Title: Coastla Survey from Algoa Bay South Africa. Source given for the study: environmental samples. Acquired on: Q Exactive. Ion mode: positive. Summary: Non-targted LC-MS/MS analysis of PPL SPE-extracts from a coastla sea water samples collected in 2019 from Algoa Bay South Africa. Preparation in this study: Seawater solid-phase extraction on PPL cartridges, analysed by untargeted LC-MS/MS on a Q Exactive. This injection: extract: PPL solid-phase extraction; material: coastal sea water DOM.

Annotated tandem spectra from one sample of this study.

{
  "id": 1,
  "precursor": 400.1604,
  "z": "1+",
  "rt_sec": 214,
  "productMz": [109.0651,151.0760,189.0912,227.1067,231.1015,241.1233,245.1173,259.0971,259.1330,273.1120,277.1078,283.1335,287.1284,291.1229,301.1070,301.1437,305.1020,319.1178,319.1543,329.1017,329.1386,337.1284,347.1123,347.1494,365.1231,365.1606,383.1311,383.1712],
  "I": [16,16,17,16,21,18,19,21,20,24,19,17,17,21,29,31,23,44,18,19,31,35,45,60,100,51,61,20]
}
C18H26NO9+; most likely C18H22O9 as [M+NH4]+. No structure assigned. Confidence 0.95.
Peaks:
- 109.0651 = C7H9O+
- 151.0760 = C9H11O2+
- 189.0912 = C12H13O2+
- 227.1067 = C15H15O2+
- 231.1015 = C14H15O3+
- 241.1233 = C16H17O2+
- 245.1173 = C15H17O3+
- 259.0971 = C15H15O4+
- 259.1330 = C16H19O3+
- 273.1120 = C16H17O4+
- 277.1078 = C15H17O5+
- 287.1284 = C17H19O4+
- 291.1229 = C16H19O5+
- 301.1070 = C17H17O5+ loss of CH9NO4
- 305.1020 = C16H17O6+ loss of C2H9NO3
- 319.1178 = C17H19O6+ loss of CH7NO3
- 329.1017 = C18H17O6+ loss of H9NO3
- 337.1284 = C17H21O7+ loss of CH5NO2
- 347.1123 = C18H19O7+ loss of 2 H2O + NH3
- 365.1231 = C18H21O8+ loss of H2O + NH3

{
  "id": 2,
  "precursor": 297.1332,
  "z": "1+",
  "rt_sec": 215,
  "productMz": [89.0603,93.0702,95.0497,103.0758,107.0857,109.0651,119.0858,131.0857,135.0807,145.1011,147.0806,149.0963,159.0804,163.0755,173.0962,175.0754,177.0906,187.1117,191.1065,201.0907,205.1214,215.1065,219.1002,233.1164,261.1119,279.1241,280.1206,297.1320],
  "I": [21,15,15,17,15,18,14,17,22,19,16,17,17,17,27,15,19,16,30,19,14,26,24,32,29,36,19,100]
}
Composition C15H21O6+; not identified further. Confidence 1.00.
Peaks:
- 89.0603 = C4H9O2+
- 93.0702 = C7H9+
- 95.0497 = C6H7O+
- 103.0758 = C5H11O2+
- 107.0857 = C8H11+
- 109.0651 = C7H9O+
- 119.0858 = C9H11+
- 131.0857 = C10H11+
- 147.0806 = C10H11O+
- 159.0804 = C11H11O+
- 163.0755 = C10H11O2+
- 175.0754 = C11H11O2+
- 177.0906 = C11H13O2+
- 191.1065 = C12H15O2+
- 201.0907 = C13H13O2+ loss of C2H8O4
- 215.1065 = C14H15O2+ loss of CH6O4
- 261.1119 = C15H17O4+ loss of 2 H2O
- 279.1241 = C15H19O5+ loss of H2O
- 297.1320 = C15H21O6+ (precursor)

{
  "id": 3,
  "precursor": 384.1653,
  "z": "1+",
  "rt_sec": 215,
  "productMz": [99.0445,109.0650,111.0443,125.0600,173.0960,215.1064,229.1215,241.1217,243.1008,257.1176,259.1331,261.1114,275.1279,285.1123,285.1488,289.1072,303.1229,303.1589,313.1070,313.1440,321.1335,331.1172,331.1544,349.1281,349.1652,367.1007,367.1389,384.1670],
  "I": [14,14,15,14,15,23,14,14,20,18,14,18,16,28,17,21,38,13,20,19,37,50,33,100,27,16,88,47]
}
C18H26NO8+; most likely C18H22O8 as [M+NH4]+. No structure assigned. Confidence 0.96.
Peaks:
- 99.0445 = C5H7O2+
- 109.0650 = C7H9O+
- 111.0443 = C6H7O2+
- 125.0600 = C7H9O2+
- 215.1064 = C14H15O2+
- 241.1217 = C16H17O2+
- 257.1176 = C16H17O3+
- 259.1331 = C16H19O3+
- 275.1279 = C16H19O4+
- 285.1123 = C17H17O4+ loss of CH9NO4
- 289.1072 = C16H17O5+ loss of C2H9NO3
- 303.1229 = C17H19O5+ loss of CH7NO3
- 313.1070 = C18H17O5+ loss of H9NO3
- 321.1335 = C17H21O6+ loss of CH5NO2
- 331.1172 = C18H19O6+ loss of 2 H2O + NH3
- 349.1281 = C18H21O7+ loss of H2O + NH3
- 367.1389 = C18H23O8+ loss of NH3
- 384.1670 = C18H26NO8+ (precursor)

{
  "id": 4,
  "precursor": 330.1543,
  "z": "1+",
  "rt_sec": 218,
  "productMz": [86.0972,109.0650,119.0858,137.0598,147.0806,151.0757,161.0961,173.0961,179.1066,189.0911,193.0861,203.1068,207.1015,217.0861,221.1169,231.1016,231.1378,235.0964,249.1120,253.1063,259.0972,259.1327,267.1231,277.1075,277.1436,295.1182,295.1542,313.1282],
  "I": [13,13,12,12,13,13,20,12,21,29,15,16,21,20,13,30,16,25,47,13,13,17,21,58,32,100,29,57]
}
Composition C15H24NO7+; not identified further. Confidence 1.00.
Peaks:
- 109.0650 = C7H9O+
- 119.0858 = C9H11+
- 137.0598 = C8H9O2+
- 147.0806 = C10H11O+
- 151.0757 = C9H11O2+
- 179.1066 = C11H15O2+
- 189.0911 = C12H13O2+
- 193.0861 = C11H13O3+
- 203.1068 = C13H15O2+
- 207.1015 = C12H15O3+
- 217.0861 = C13H13O3+
- 221.1169 = C13H17O3+
- 231.1016 = C14H15O3+ loss of CH9NO4
- 235.0964 = C13H15O4+ loss of C2H9NO3
- 249.1120 = C14H17O4+ loss of CH7NO3
- 259.0972 = C15H15O4+ loss of H9NO3
- 267.1231 = C14H19O5+ loss of CH5NO2
- 277.1075 = C15H17O5+ loss of 2 H2O + NH3
- 295.1182 = C15H19O6+ loss of H2O + NH3
- 313.1282 = C15H21O7+ loss of NH3

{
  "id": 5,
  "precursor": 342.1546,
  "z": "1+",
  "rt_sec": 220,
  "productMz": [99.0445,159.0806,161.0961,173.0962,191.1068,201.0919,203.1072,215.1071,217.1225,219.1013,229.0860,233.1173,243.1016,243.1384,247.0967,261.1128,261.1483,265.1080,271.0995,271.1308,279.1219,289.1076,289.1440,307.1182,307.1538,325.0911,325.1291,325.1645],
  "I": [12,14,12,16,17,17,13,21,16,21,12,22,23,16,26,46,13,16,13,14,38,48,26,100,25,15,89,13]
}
C16H24NO7+; most likely C16H20O7 as [M+NH4]+. No structure assigned. Confidence 0.96.
Peaks:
- 99.0445 = C5H7O2+
- 159.0806 = C11H11O+
- 191.1068 = C12H15O2+
- 201.0919 = C13H13O2+
- 203.1072 = C13H15O2+
- 215.1071 = C14H15O2+
- 217.1225 = C14H17O2+
- 219.1013 = C13H15O3+
- 229.0860 = C14H13O3+
- 233.1173 = C14H17O3+
- 243.1016 = C15H15O3+ loss of CH9NO4
- 247.0967 = C14H15O4+ loss of C2H9NO3
- 261.1128 = C15H17O4+ loss of CH7NO3
- 265.1080 = C14H17O5+ loss of C2H7NO2
- 289.1076 = C16H17O5+ loss of 2 H2O + NH3
- 307.1182 = C16H19O6+ loss of H2O + NH3
- 325.1291 = C16H21O7+ loss of NH3

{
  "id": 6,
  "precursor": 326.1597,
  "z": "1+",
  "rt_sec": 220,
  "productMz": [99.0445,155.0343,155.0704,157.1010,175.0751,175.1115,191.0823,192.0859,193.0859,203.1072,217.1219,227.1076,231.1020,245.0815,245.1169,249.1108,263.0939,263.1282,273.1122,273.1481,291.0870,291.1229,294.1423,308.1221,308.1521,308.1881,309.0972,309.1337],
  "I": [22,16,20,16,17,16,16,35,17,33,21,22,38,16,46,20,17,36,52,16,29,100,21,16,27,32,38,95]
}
No confident match or formula.

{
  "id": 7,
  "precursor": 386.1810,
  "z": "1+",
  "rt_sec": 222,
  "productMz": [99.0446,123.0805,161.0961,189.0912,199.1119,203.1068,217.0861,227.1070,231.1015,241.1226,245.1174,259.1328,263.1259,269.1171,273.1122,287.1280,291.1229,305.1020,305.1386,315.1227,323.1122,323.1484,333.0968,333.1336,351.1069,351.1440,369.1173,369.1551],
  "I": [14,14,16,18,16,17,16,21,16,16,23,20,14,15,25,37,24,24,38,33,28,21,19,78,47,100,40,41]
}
C18H28NO8+; most likely C18H24O8 as [M+NH4]+. No structure assigned. Confidence 0.95.
Peaks:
- 99.0446 = C5H7O2+
- 189.0912 = C12H13O2+
- 199.1119 = C14H15O+
- 203.1068 = C13H15O2+
- 227.1070 = C15H15O2+
- 241.1226 = C16H17O2+
- 245.1174 = C15H17O3+
- 259.1328 = C16H19O3+
- 269.1171 = C17H17O3+
- 273.1122 = C16H17O4+
- 287.1280 = C17H19O4+ loss of CH9NO4
- 291.1229 = C16H19O5+ loss of C2H9NO3
- 305.1020 = C16H17O6+ loss of C2H11NO2
- 305.1386 = C17H21O5+ loss of CH7NO3
- 315.1227 = C18H19O5+ loss of H9NO3
- 323.1122 = C16H19O7+ loss of C2H9NO
- 323.1484 = C17H23O6+ loss of CH5NO2
- 333.1336 = C18H21O6+ loss of 2 H2O + NH3
- 351.1440 = C18H23O7+ loss of H2O + NH3
- 369.1551 = C18H25O8+ loss of NH3

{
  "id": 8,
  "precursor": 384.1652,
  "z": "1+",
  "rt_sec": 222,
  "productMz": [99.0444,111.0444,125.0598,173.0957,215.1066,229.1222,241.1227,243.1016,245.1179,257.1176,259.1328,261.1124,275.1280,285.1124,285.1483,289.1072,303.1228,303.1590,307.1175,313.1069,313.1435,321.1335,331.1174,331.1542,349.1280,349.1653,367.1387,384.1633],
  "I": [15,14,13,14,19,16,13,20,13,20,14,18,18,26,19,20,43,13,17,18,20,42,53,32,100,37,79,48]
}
C18H26NO8+; most likely C18H22O8 as [M+NH4]+. No structure assigned. Confidence 0.96.
Peaks:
- 99.0444 = C5H7O2+
- 111.0444 = C6H7O2+
- 125.0598 = C7H9O2+
- 215.1066 = C14H15O2+
- 229.1222 = C15H17O2+
- 241.1227 = C16H17O2+
- 243.1016 = C15H15O3+
- 245.1179 = C15H17O3+
- 257.1176 = C16H17O3+
- 259.1328 = C16H19O3+
- 261.1124 = C15H17O4+
- 275.1280 = C16H19O4+
- 285.1124 = C17H17O4+ loss of CH9NO4
- 289.1072 = C16H17O5+ loss of C2H9NO3
- 303.1228 = C17H19O5+ loss of CH7NO3
- 307.1175 = C16H19O6+ loss of C2H7NO2
- 313.1069 = C18H17O5+ loss of H9NO3
- 321.1335 = C17H21O6+ loss of CH5NO2
- 331.1174 = C18H19O6+ loss of 2 H2O + NH3
- 349.1280 = C18H21O7+ loss of H2O + NH3
- 367.1387 = C18H23O8+ loss of NH3
- 384.1633 = C18H26NO8+ (precursor)

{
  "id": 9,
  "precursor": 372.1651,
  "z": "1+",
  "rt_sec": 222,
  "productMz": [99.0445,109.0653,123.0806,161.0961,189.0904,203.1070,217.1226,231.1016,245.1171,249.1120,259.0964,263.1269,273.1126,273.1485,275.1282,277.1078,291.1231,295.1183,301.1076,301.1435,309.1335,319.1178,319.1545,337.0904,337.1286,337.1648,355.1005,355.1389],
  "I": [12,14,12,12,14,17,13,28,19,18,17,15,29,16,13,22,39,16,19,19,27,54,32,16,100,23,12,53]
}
C17H26NO8+; most likely C17H22O8 as [M+NH4]+. No structure assigned. Confidence 0.95.
Peaks:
- 99.0445 = C5H7O2+
- 109.0653 = C7H9O+
- 189.0904 = C12H13O2+
- 203.1070 = C13H15O2+
- 217.1226 = C14H17O2+
- 231.1016 = C14H15O3+
- 245.1171 = C15H17O3+
- 249.1120 = C14H17O4+
- 259.0964 = C15H15O4+
- 273.1126 = C16H17O4+ loss of CH9NO4
- 275.1282 = C16H19O4+ loss of CH7NO4
- 277.1078 = C15H17O5+ loss of C2H9NO3
- 291.1231 = C16H19O5+ loss of CH7NO3
- 295.1183 = C15H19O6+ loss of C2H7NO2
- 301.1076 = C17H17O5+ loss of H9NO3
- 309.1335 = C16H21O6+ loss of CH5NO2
- 319.1178 = C17H19O6+ loss of 2 H2O + NH3
- 337.1286 = C17H21O7+ loss of H2O + NH3
- 355.1389 = C17H23O8+ loss of NH3

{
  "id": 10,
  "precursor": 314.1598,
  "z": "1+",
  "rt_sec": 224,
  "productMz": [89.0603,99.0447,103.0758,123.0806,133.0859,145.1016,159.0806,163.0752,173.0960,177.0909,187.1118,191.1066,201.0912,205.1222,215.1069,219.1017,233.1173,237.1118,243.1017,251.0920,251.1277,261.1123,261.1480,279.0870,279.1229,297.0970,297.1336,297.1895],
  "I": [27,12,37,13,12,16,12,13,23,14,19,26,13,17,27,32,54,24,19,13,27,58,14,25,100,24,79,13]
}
C15H24NO6+; most likely C15H20O6 as [M+NH4]+. No structure assigned. Confidence 0.96.
Peaks:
- 89.0603 = C4H9O2+
- 99.0447 = C5H7O2+
- 103.0758 = C5H11O2+
- 159.0806 = C11H11O+
- 163.0752 = C10H11O2+
- 177.0909 = C11H13O2+
- 191.1066 = C12H15O2+
- 201.0912 = C13H13O2+
- 205.1222 = C13H17O2+
- 215.1069 = C14H15O2+ loss of CH9NO4
- 219.1017 = C13H15O3+ loss of C2H9NO3
- 233.1173 = C14H17O3+ loss of CH7NO3
- 237.1118 = C13H17O4+ loss of C2H7NO2
- 243.1017 = C15H15O3+ loss of H9NO3
- 251.0920 = C13H15O5+ loss of C2H9NO
- 251.1277 = C14H19O4+ loss of CH5NO2
- 261.1123 = C15H17O4+ loss of 2 H2O + NH3
- 279.1229 = C15H19O5+ loss of H2O + NH3
- 297.1336 = C15H21O6+ loss of NH3

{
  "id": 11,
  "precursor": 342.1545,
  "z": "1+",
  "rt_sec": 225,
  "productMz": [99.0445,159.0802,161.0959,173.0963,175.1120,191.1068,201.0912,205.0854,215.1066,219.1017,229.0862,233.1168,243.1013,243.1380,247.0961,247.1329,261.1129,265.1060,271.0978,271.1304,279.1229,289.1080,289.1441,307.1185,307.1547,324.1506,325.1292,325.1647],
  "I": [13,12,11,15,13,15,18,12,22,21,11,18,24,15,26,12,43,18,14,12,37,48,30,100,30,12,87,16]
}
C16H24NO7+; most likely C16H20O7 as [M+NH4]+. No structure assigned. Confidence 0.97.
Peaks:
- 99.0445 = C5H7O2+
- 159.0802 = C11H11O+
- 191.1068 = C12H15O2+
- 201.0912 = C13H13O2+
- 205.0854 = C12H13O3+
- 215.1066 = C14H15O2+
- 219.1017 = C13H15O3+
- 229.0862 = C14H13O3+
- 233.1168 = C14H17O3+
- 243.1013 = C15H15O3+ loss of CH9NO4
- 247.0961 = C14H15O4+ loss of C2H9NO3
- 247.1329 = C15H19O3+ loss of CH5NO4
- 261.1129 = C15H17O4+ loss of CH7NO3
- 271.0978 = C16H15O4+ loss of H9NO3
- 279.1229 = C15H19O5+ loss of CH5NO2
- 289.1080 = C16H17O5+ loss of 2 H2O + NH3
- 307.1185 = C16H19O6+ loss of H2O + NH3
- 325.1292 = C16H21O7+ loss of NH3

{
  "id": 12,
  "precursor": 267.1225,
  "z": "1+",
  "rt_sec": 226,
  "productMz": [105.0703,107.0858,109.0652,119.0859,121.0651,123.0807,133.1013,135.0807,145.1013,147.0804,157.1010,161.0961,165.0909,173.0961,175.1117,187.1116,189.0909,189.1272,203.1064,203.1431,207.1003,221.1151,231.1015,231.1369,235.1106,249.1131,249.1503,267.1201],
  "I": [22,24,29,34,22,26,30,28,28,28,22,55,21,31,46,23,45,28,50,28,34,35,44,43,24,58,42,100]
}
No annotation.

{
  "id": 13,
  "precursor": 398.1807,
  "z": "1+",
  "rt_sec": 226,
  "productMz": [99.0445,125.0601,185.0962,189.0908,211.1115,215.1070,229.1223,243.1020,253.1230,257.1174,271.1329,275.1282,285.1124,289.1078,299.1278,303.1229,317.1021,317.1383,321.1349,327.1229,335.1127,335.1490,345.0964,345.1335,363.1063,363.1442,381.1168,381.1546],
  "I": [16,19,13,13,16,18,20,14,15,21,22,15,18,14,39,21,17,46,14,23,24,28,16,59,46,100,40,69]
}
C19H28NO8+; most likely C19H24O8 as [M+NH4]+. No structure assigned. Confidence 0.96.
Peaks:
- 99.0445 = C5H7O2+
- 125.0601 = C7H9O2+
- 185.0962 = C13H13O+
- 189.0908 = C12H13O2+
- 211.1115 = C15H15O+
- 215.1070 = C14H15O2+
- 229.1223 = C15H17O2+
- 253.1230 = C17H17O2+
- 257.1174 = C16H17O3+
- 271.1329 = C17H19O3+
- 275.1282 = C16H19O4+
- 285.1124 = C17H17O4+
- 289.1078 = C16H17O5+
- 299.1278 = C18H19O4+ loss of CH9NO4
- 303.1229 = C17H19O5+ loss of C2H9NO3
- 317.1021 = C17H17O6+ loss of C2H11NO2
- 317.1383 = C18H21O5+ loss of CH7NO3
- 327.1229 = C19H19O5+ loss of H9NO3
- 335.1127 = C17H19O7+ loss of C2H9NO
- 335.1490 = C18H23O6+ loss of CH5NO2
- 345.1335 = C19H21O6+ loss of 2 H2O + NH3
- 363.1442 = C19H23O7+ loss of H2O + NH3
- 381.1546 = C19H25O8+ loss of NH3

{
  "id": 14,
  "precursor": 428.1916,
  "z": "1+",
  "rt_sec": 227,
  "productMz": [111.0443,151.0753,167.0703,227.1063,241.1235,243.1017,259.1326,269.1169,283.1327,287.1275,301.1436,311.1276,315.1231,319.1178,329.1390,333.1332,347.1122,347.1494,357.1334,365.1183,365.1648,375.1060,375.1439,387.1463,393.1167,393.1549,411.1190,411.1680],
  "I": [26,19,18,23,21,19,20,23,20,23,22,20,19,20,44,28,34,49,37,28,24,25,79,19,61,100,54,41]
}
C20H30NO9+; most likely C20H26O9 as [M+NH4]+. No structure assigned. Confidence 0.94.
Peaks:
- 111.0443 = C6H7O2+
- 151.0753 = C9H11O2+
- 167.0703 = C9H11O3+
- 227.1063 = C15H15O2+
- 259.1326 = C16H19O3+
- 269.1169 = C17H17O3+
- 283.1327 = C18H19O3+
- 287.1275 = C17H19O4+
- 301.1436 = C18H21O4+
- 311.1276 = C19H19O4+
- 315.1231 = C18H19O5+
- 319.1178 = C17H19O6+
- 329.1390 = C19H21O5+ loss of CH9NO4
- 333.1332 = C18H21O6+ loss of C2H9NO3
- 347.1122 = C18H19O7+ loss of C2H11NO2
- 347.1494 = C19H23O6+ loss of CH7NO3
- 357.1334 = C20H21O6+ loss of H9NO3
- 375.1439 = C20H23O7+ loss of 2 H2O + NH3
- 393.1549 = C20H25O8+ loss of H2O + NH3

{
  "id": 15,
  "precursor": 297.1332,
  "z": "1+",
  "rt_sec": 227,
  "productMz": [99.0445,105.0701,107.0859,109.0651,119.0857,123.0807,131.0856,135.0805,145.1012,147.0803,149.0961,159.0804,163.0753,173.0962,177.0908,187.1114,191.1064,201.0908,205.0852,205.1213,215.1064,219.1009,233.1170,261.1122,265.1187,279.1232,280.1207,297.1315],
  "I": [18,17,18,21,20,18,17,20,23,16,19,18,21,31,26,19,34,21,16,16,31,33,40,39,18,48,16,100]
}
Not annotated.

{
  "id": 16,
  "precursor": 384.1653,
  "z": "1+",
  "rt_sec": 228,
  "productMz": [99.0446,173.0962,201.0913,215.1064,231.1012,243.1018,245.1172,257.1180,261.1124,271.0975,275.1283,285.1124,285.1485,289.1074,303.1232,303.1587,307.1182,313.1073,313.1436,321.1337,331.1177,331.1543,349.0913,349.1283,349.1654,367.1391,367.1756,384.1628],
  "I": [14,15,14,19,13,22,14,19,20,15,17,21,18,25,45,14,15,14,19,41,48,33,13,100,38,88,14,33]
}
C18H26NO8+; most likely C18H22O8 as [M+NH4]+. No structure assigned. Confidence 0.96.
Peaks:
- 99.0446 = C5H7O2+
- 201.0913 = C13H13O2+
- 215.1064 = C14H15O2+
- 231.1012 = C14H15O3+
- 243.1018 = C15H15O3+
- 245.1172 = C15H17O3+
- 257.1180 = C16H17O3+
- 261.1124 = C15H17O4+
- 271.0975 = C16H15O4+
- 275.1283 = C16H19O4+
- 285.1124 = C17H17O4+ loss of CH9NO4
- 289.1074 = C16H17O5+ loss of C2H9NO3
- 303.1232 = C17H19O5+ loss of CH7NO3
- 307.1182 = C16H19O6+ loss of C2H7NO2
- 313.1073 = C18H17O5+ loss of H9NO3
- 321.1337 = C17H21O6+ loss of CH5NO2
- 331.1177 = C18H19O6+ loss of 2 H2O + NH3
- 349.1283 = C18H21O7+ loss of H2O + NH3
- 367.1391 = C18H23O8+ loss of NH3
- 384.1628 = C18H26NO8+ (precursor)

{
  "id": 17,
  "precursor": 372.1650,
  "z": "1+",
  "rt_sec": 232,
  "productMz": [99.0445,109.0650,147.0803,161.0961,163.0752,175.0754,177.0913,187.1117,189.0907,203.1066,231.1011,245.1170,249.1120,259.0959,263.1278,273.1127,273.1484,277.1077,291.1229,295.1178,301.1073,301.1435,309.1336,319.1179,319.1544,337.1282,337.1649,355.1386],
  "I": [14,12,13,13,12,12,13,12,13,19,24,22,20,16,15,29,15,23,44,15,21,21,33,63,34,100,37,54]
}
C17H26NO8+; most likely C17H22O8 as [M+NH4]+. No structure assigned. Confidence 0.95.
Peaks:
- 99.0445 = C5H7O2+
- 109.0650 = C7H9O+
- 147.0803 = C10H11O+
- 163.0752 = C10H11O2+
- 175.0754 = C11H11O2+
- 177.0913 = C11H13O2+
- 189.0907 = C12H13O2+
- 203.1066 = C13H15O2+
- 231.1011 = C14H15O3+
- 245.1170 = C15H17O3+
- 249.1120 = C14H17O4+
- 259.0959 = C15H15O4+
- 263.1278 = C15H19O4+
- 273.1127 = C16H17O4+ loss of CH9NO4
- 277.1077 = C15H17O5+ loss of C2H9NO3
- 291.1229 = C16H19O5+ loss of CH7NO3
- 295.1178 = C15H19O6+ loss of C2H7NO2
- 301.1073 = C17H17O5+ loss of H9NO3
- 309.1336 = C16H21O6+ loss of CH5NO2
- 319.1179 = C17H19O6+ loss of 2 H2O + NH3
- 337.1282 = C17H21O7+ loss of H2O + NH3
- 355.1386 = C17H23O8+ loss of NH3

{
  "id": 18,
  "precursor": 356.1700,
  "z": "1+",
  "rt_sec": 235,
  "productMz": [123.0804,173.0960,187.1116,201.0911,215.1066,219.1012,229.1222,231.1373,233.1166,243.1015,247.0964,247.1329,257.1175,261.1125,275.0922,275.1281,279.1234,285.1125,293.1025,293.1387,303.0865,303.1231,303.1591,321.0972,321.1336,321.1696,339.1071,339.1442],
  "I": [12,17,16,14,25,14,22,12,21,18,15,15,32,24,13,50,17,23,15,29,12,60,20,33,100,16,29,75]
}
C17H26NO7+; most likely C17H22O7 as [M+NH4]+. No structure assigned. Confidence 0.99.
Peaks:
- 215.1066 = C14H15O2+
- 219.1012 = C13H15O3+
- 229.1222 = C15H17O2+
- 233.1166 = C14H17O3+
- 243.1015 = C15H15O3+
- 247.0964 = C14H15O4+
- 247.1329 = C15H19O3+
- 257.1175 = C16H17O3+ loss of CH9NO4
- 261.1125 = C15H17O4+ loss of C2H9NO3
- 275.0922 = C15H15O5+ loss of C2H11NO2
- 275.1281 = C16H19O4+ loss of CH7NO3
- 279.1234 = C15H19O5+ loss of C2H7NO2
- 285.1125 = C17H17O4+ loss of H9NO3
- 293.1025 = C15H17O6+ loss of C2H9NO
- 293.1387 = C16H21O5+ loss of CH5NO2
- 303.1231 = C17H19O5+ loss of 2 H2O + NH3
- 321.1336 = C17H21O6+ loss of H2O + NH3
- 339.1442 = C17H23O7+ loss of NH3

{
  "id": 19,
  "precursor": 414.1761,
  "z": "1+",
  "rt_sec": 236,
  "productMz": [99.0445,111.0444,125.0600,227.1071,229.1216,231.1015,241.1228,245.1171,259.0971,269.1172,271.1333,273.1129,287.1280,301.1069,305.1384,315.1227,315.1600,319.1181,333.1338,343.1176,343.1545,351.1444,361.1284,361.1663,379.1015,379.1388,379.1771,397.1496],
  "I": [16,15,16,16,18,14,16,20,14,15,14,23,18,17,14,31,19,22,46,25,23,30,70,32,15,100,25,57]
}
C19H28NO9+; most likely C19H24O9 as [M+NH4]+. No structure assigned. Confidence 0.96.
Peaks:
- 99.0445 = C5H7O2+
- 111.0444 = C6H7O2+
- 125.0600 = C7H9O2+
- 227.1071 = C15H15O2+
- 229.1216 = C15H17O2+
- 231.1015 = C14H15O3+
- 241.1228 = C16H17O2+
- 245.1171 = C15H17O3+
- 269.1172 = C17H17O3+
- 271.1333 = C17H19O3+
- 273.1129 = C16H17O4+
- 287.1280 = C17H19O4+
- 301.1069 = C17H17O5+
- 305.1384 = C17H21O5+
- 315.1227 = C18H19O5+ loss of CH9NO4
- 319.1181 = C17H19O6+ loss of C2H9NO3
- 333.1338 = C18H21O6+ loss of CH7NO3
- 343.1176 = C19H19O6+ loss of H9NO3
- 351.1444 = C18H23O7+ loss of CH5NO2
- 361.1284 = C19H21O7+ loss of 2 H2O + NH3
- 379.1388 = C19H23O8+ loss of H2O + NH3
- 397.1496 = C19H25O9+ loss of NH3

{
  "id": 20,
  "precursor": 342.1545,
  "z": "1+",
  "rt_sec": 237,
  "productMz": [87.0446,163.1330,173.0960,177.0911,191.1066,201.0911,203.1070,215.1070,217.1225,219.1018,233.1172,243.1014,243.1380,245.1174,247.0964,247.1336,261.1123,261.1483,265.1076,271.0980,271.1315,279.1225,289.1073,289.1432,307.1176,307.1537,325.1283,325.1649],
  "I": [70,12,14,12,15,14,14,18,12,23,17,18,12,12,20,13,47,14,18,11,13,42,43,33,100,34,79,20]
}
C16H24NO7+; most likely C16H20O7 as [M+NH4]+. No structure assigned. Confidence 0.94.
Peaks:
- 87.0446 = C4H7O2+
- 163.1330 = C8H19O3+
- 177.0911 = C11H13O2+
- 191.1066 = C12H15O2+
- 201.0911 = C13H13O2+
- 203.1070 = C13H15O2+
- 215.1070 = C14H15O2+
- 217.1225 = C14H17O2+
- 219.1018 = C13H15O3+
- 233.1172 = C14H17O3+
- 243.1014 = C15H15O3+ loss of CH9NO4
- 245.1174 = C15H17O3+ loss of CH7NO4
- 247.0964 = C14H15O4+ loss of C2H9NO3
- 247.1336 = C15H19O3+ loss of CH5NO4
- 261.1123 = C15H17O4+ loss of CH7NO3
- 265.1076 = C14H17O5+ loss of C2H7NO2
- 279.1225 = C15H19O5+ loss of CH5NO2
- 289.1073 = C16H17O5+ loss of 2 H2O + NH3
- 307.1176 = C16H19O6+ loss of H2O + NH3
- 325.1283 = C16H21O7+ loss of NH3

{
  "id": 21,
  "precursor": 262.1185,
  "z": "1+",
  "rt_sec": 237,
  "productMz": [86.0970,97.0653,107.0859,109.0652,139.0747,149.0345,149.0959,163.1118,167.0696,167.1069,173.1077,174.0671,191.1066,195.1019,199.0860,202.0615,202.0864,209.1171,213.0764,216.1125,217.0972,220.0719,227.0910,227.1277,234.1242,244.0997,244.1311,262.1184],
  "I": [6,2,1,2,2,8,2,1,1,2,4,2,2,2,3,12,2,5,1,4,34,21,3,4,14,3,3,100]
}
Formula C13H15N3O3, ion [M+H]+. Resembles Imazapyr (C(=O)(O)c1cccnc1C1=NC(C)(C(C)C)C(=O)N1) but not peak for peak; possibly an isomer.
Peaks:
- 86.0970 = C5H12N+
- 97.0653 = C6H9O+
- 149.0345 = C7H5N2O2+
- 174.0671 = C9H8N3O+ loss of C4H8O2
- 199.0860 = C12H11N2O+ loss of CH5NO2
- 202.0615 = C10H8N3O2+ loss of C3H8O
- 216.1125 = C12H14N3O+ loss of CH2O2
- 217.0972 = C12H13N2O2+ loss of CH3NO
- 220.0719 = C10H10N3O3+ loss of C3H6
- 234.1242 = C12H16N3O2+ loss of CO
- 262.1184 = C13H16N3O3+ (precursor)

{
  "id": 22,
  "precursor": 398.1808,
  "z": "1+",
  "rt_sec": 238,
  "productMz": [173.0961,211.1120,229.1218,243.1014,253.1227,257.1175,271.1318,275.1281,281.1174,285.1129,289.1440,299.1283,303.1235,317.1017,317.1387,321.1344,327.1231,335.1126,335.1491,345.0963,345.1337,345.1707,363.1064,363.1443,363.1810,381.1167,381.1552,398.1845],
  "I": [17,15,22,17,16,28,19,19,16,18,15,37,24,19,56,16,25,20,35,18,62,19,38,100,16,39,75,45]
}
C19H28NO8+; most likely C19H24O8 as [M+NH4]+. No structure assigned. Confidence 0.96.
Peaks:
- 211.1120 = C15H15O+
- 229.1218 = C15H17O2+
- 253.1227 = C17H17O2+
- 257.1175 = C16H17O3+
- 275.1281 = C16H19O4+
- 281.1174 = C18H17O3+
- 285.1129 = C17H17O4+
- 289.1440 = C17H21O4+
- 299.1283 = C18H19O4+ loss of CH9NO4
- 303.1235 = C17H19O5+ loss of C2H9NO3
- 317.1017 = C17H17O6+ loss of C2H11NO2
- 317.1387 = C18H21O5+ loss of CH7NO3
- 321.1344 = C17H21O6+ loss of C2H7NO2
- 327.1231 = C19H19O5+ loss of H9NO3
- 335.1126 = C17H19O7+ loss of C2H9NO
- 335.1491 = C18H23O6+ loss of CH5NO2
- 345.1337 = C19H21O6+ loss of 2 H2O + NH3
- 363.1443 = C19H23O7+ loss of H2O + NH3
- 381.1552 = C19H25O8+ loss of NH3
- 398.1845 = C19H28NO8+ (precursor)
